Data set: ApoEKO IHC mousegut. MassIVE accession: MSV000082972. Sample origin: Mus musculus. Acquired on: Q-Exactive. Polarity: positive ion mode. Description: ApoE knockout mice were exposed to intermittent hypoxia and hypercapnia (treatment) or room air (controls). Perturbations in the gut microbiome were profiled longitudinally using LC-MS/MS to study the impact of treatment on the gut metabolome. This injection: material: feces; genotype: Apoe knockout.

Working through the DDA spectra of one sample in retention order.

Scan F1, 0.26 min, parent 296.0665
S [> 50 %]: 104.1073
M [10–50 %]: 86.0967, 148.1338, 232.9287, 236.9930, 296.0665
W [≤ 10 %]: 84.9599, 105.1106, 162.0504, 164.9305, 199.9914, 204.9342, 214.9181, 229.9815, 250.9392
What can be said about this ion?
Fragment formulas: 236.9930 C5H11KO6P+, 148.1338 C7H18NO2+, 104.1073 C5H14NO+. [M+K]+ of C8H20NO6P: Glycero-3-phosphocholine, C[N+](C)(C)CCOP(=O)([O-])OCC(O)CO. Class: Glycerophospholipids. Confidence 0.91.
Ranked candidates for C8H20NO6P [M+K]+: 0.91 Glycero-3-phosphocholine, C[N+](C)(C)CCOP(=O)([O-])OCC(O)CO | 0.09 not listed

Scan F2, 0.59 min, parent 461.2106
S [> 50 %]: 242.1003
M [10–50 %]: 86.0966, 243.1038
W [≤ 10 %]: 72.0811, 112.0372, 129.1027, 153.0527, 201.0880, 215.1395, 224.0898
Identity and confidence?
Fragment formulas: 242.1003 C9H17NNaO5+, 86.0966 C5H12N+. Ion formula C18H34N2NaO10+; adduct and structure open. Confidence 0.92.

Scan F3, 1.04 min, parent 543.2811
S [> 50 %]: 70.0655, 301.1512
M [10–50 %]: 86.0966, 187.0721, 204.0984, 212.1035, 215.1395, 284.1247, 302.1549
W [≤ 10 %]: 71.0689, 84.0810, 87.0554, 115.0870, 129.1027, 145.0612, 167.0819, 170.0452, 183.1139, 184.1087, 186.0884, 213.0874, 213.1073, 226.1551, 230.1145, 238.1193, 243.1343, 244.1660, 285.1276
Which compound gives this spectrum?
Main product ions: 284.1247 C12H18N3O5+, 212.1035 C9H14N3O3+, 204.0984 C7H14N3O4+, 187.0721 C7H11N2O4+, 86.0966 C5H12N+, 70.0655 C4H8N+. C23H39N6O9+; most likely C23H38N6O9 as [M+H]+. No structure assigned. Confidence 0.91.

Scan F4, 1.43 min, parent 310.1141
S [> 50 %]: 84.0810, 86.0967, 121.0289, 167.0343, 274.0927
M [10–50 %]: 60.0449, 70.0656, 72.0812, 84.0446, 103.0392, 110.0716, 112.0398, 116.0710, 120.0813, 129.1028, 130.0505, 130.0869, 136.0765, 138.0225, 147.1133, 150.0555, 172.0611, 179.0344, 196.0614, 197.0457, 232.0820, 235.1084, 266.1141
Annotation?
C11H20NO9+; most likely C11H19NO9 as [M+H]+. No structure assigned. Confidence 0.97.
Ranked candidates for C11H19NO9 [M+H]+: 0.28 N-acetylneuraminate, CC(=O)NC1C(O)CC(O)(C(=O)O)OC1C(O)C(O)CO | 0.11 Aceneuramic acid, CC(=O)NC(C(O)CC(=O)C(=O)O)C(O)C(O)C(O)CO | 0.06 CC(=O)NC1C(O)CC2(OC1C(O)C(O)CO)OC2(O)O | 0.05 CC(=O)NC(C(O)C(O)CO)C1OC(O)(C(=O)O)CC1O | 0.04 CC(=O)NC1C(C(=O)O)OC(C(O)C(O)CO)C(O)C1O | 0.46 not listed

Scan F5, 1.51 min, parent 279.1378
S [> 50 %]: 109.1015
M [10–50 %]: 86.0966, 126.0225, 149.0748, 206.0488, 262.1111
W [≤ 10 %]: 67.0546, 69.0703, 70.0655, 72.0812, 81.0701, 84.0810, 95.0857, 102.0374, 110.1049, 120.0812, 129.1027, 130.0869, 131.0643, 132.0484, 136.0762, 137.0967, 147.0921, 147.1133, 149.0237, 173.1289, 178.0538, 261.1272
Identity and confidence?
Ion formula C11H23N2O4S+; adduct and structure open. Confidence 0.94.

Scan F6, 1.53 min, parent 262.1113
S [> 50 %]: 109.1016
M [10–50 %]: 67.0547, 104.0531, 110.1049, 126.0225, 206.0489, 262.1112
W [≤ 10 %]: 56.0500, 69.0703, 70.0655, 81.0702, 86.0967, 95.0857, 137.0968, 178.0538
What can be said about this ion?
Ion formula C11H20NO4S+; adduct and structure open. Confidence 0.99.

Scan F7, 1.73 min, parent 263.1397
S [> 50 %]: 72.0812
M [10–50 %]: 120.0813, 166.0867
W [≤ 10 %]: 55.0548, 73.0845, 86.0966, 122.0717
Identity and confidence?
Main product ions: 166.0867 C9H12NO2+, 120.0813 C8H10N+, 72.0812 C4H10N+, 55.0548 C4H7+. Ion formula C14H19N2O3+; adduct and structure open. Class: Carboxylic acids and derivatives. Possibly formed in the source. Confidence 0.99.

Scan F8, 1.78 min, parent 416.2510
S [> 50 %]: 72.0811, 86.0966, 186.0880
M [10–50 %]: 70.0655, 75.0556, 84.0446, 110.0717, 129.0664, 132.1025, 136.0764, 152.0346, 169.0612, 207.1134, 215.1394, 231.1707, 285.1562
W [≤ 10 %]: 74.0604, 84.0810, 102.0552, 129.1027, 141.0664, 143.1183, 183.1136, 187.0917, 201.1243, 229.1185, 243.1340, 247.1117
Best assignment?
C18H34N5O6+; most likely C18H33N5O6 as [M+H]+. No structure assigned. Confidence 0.98.

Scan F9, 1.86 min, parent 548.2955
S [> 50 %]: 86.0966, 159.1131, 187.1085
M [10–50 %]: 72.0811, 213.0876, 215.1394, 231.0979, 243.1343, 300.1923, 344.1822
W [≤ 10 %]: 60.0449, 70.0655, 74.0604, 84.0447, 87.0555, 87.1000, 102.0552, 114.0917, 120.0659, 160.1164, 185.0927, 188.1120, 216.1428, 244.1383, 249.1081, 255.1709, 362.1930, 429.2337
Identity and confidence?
Main product ions: 187.1085 C8H15N2O3+, 159.1131 C7H15N2O2+, 86.0966 C5H12N+. C23H42N5O10+; most likely C23H41N5O10 as [M+H]+. No structure assigned. Class: Carboxylic acids and derivatives. Confidence 0.93.
Ranked candidates for C23H41N5O10 [M+H]+: 0.14 CC(C)CC(NC(=O)C(NC(=O)C(N)CO)C(C)C)C(=O)NC(CCC(=O)O)C(=O)NC(C(=O)O)C(C)O (in silico) | 0.86 not listed

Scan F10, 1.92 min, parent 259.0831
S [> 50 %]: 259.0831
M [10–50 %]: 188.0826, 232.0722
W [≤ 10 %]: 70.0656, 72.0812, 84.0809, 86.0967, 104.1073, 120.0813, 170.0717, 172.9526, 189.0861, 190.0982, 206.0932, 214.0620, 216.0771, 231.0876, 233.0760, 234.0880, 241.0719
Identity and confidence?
Main product ions: 232.0722 C11H10N3O3+, 188.0826 C10H10N3O+, 170.0717 C10H8N3+. C12H11N4O3+; most likely C12H10N4O3 as [M+H]+. No structure assigned. Class: Pteridines and derivatives. Confidence 0.85.
Ranked candidates for C12H10N4O3 [M+H]+: 0.17 11-hydroxylumichrome, Cc1cc2nc3[nH]c(=O)[nH]c(=O)c3nc2cc1CO | 0.04 8-methoxy-7-methyl-1H-benzo[g]pteridine-2,4-dione, COc1cc2nc3[nH]c(=O)[nH]c(=O)c3nc2cc1C | 0.03 8-(hydroxymethyl)-7-methyl-1H-benzo[g]pteridine-2,4-dione, Cc1cc2nc3c(=O)[nH]c(=O)nc-3[nH]c2cc1CO (in silico) | 0.76 not listed

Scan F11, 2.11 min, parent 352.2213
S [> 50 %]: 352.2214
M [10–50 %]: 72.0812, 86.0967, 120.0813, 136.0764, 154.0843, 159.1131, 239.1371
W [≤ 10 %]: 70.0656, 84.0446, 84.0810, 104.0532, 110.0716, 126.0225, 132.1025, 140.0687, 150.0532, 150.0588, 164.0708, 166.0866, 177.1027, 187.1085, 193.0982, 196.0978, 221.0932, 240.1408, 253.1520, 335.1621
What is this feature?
C16H31N3NaO4+; most likely C16H31N3O4 as [M+Na]+. No structure assigned. Confidence 0.91.

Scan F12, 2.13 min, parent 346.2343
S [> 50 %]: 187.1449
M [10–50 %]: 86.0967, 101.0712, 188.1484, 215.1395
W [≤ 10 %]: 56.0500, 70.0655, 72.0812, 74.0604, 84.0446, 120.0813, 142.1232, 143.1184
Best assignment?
Ion formula C16H32N3O5+; adduct and structure open. Class: Polypeptides. Confidence 1.00.

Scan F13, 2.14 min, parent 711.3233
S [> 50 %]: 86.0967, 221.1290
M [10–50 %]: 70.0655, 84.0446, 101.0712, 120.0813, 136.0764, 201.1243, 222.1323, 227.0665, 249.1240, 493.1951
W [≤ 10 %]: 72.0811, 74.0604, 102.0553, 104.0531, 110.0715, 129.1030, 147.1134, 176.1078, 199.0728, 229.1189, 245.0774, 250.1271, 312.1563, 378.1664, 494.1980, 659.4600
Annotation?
Fragments: 221.1290 C12H17N2O2+, 120.0813 C8H10N+, 86.0967 C5H12N+. C31H47N6O13+; most likely C31H46N6O13 as [M+H]+. No structure assigned. Class: Carboxylic acids and derivatives. Confidence 0.96.

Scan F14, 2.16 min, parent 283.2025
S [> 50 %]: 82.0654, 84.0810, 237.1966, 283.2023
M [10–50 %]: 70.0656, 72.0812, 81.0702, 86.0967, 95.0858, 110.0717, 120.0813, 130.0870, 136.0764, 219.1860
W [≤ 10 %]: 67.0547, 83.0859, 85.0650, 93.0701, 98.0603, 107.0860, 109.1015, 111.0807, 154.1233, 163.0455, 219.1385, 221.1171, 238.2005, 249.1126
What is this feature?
Ion formula C15H27N2O3+; adduct and structure open. Class: Carboxylic acids and derivatives. Confidence 0.99.

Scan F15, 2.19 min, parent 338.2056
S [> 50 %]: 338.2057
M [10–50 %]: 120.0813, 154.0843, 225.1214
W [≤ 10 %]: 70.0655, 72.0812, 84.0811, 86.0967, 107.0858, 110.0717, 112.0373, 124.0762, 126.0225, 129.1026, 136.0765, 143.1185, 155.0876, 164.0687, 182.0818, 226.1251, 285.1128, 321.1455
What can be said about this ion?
C15H29N3NaO4+; most likely C15H29N3O4 as [M+Na]+. No structure assigned. Confidence 0.96.

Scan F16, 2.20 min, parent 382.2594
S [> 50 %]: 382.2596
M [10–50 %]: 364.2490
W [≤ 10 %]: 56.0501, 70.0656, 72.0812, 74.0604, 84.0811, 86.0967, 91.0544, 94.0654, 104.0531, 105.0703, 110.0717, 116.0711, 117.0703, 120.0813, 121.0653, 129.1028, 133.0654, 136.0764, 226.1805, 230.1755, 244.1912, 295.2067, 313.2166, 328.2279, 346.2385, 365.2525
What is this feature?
Assigned ions: 364.2490 C21H34NO4+, 244.1912 C13H26NO3+, 91.0544 C7H7+, 86.0967 C5H12N+. C21H36NO5+; most likely C21H35NO5 as [M+H]+. No structure assigned. Confidence 0.97.

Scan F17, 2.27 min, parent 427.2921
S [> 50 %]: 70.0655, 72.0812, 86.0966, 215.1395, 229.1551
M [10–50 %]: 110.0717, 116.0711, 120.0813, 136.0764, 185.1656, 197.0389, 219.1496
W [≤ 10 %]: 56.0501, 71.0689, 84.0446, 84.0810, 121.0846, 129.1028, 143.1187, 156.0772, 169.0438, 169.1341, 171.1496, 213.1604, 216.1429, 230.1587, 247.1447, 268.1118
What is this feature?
Fragments: 215.1395 C10H19N2O3+, 72.0812 C4H10N+, 70.0655 C4H8N+. C21H39N4O5+; most likely C21H38N4O5 as [M+H]+. No structure assigned. Class: Polypeptides. Confidence 0.98.

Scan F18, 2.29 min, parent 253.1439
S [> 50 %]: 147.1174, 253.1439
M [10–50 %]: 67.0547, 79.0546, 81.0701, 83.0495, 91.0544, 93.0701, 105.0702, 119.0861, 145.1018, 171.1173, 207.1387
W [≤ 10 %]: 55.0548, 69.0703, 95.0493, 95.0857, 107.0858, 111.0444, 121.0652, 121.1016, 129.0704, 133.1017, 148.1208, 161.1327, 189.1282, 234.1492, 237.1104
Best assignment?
C14H21O4+; most likely C14H20O4 as [M+H]+. No structure assigned. Confidence 0.86.

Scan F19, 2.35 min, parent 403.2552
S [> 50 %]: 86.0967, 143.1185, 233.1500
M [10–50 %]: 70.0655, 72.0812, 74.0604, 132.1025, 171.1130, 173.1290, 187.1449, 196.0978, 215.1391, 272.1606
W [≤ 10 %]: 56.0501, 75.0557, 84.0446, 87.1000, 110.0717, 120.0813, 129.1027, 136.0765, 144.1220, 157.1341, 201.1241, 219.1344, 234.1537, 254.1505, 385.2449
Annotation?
Fragment formulas: 143.1185 C7H15N2O+, 86.0967 C5H12N+. C18H35N4O6+; most likely C18H34N4O6 as [M+H]+. No structure assigned. Confidence 0.96.

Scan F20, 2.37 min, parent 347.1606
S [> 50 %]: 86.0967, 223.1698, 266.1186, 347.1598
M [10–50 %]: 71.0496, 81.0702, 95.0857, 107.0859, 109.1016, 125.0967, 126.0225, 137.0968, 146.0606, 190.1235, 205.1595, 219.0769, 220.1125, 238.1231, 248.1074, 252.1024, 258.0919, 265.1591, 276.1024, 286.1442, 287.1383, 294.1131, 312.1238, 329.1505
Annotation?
Assigned ions: 266.1186 C17H16NO2+, 205.1595 C14H21O+, 86.0967 C5H12N+. Formula C18H22N2O5 ([M+H]+), rings plus double bonds: 9. No structure assigned.

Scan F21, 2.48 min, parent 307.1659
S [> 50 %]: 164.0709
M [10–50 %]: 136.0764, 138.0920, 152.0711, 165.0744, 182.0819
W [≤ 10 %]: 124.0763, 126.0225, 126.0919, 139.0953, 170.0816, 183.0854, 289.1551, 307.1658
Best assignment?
Ion formula C16H23N2O4+; adduct and structure open. Confidence 0.99.

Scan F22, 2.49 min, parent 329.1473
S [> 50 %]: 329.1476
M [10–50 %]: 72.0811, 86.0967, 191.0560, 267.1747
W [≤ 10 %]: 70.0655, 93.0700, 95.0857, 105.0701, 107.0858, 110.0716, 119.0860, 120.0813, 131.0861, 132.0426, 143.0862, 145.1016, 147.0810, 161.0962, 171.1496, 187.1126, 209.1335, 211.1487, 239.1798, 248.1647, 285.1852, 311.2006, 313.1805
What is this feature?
Ion formula C16H22N2NaO4+; adduct and structure open. This ion alone may not settle the call. Confidence 0.97.
